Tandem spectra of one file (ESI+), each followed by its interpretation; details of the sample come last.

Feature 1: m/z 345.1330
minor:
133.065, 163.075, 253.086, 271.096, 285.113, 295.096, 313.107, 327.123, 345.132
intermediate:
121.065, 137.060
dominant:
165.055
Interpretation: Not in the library, but it fragments like 1-(2,6-dimethoxyphenyl)-3-(4-hydroxyphenyl)propan-1-one (COc1cccc(OC)c1C(=O)CCc1ccc(O)cc1) offset by +58.0055 = +C2H2O2. So [M+H]+ of C19H20O6. The formula is firmer than the structure. Retention 4.1 min.
Peak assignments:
  121.065: C8H9O+
  137.060: C8H9O2+
  163.075: C10H11O2+ (loss of C9H10O4)
  165.055: C9H9O3+ (loss of C10H12O3)
  345.132: C19H21O6+ precursor

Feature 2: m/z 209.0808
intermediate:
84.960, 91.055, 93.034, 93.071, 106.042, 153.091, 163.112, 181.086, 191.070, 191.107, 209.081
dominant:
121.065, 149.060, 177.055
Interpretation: Ion formula C11H13O4+; adduct and structure open. (p = 1.00). Retention 4.0 min.
Peak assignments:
  91.055: C7H7+ (loss of C4H6O4)
  93.034: C6H5O+ (loss of C5H8O3)
  93.071: C7H9+ (loss of C4H4O4)
  106.042: C7H6O+•
  121.065: C8H9O+ (loss of C3H4O3)
  149.060: C9H9O2+ (loss of C2H4O2)
  153.091: C9H13O2+ (loss of C2O2)
  177.055: C10H9O3+ (loss of CH4O)
  181.086: C10H13O3+ (loss of CO)
  191.070: C11H11O3+ (loss of H2O)
  209.081: C11H13O4+ precursor

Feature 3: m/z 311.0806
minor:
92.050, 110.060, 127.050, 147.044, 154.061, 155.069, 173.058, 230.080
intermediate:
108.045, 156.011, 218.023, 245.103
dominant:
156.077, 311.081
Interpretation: C12H14N4O4S, seen as [M+H]+. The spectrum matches Sulfadimethoxine, COc1cc(NS(=O)(=O)c2ccc(N)cc2)nc(OC)n1 (MSI level 2). Retention 4.0 min.
Peak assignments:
  92.050: C6H6N+ from *c1ccc(N)cc1
  108.045: C6H6NO+
  110.060: C6H8NO+
  127.050: C5H7N2O2+ (loss of C7H8N2O2S)
  154.061: C6H8N3O2+ from *Nc1cc(OC)nc(OC)n1
  156.011: C6H6NO2S+ from *S(=O)(=O)c1ccc(N)cc1
  156.077: C6H10N3O2+ from *Nc1cc(OC)nc(OC)n1
  218.023: C6H8N3O4S+ from *S(=O)(=O)Nc1cc(OC)nc(OC)n1
  245.103: C12H13N4O2+ (loss of H2O2S)
  311.081: C12H15N4O4S+ precursor

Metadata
Organism or sample type: Mus musculus
Instrument: Q Exactive
This injection: extract: methanol-water (4:1); method: C18 reverse phase, ESI positive, Q Exactive, microflow; material: feces
Data set: 09182020 Mouse diet study microflow
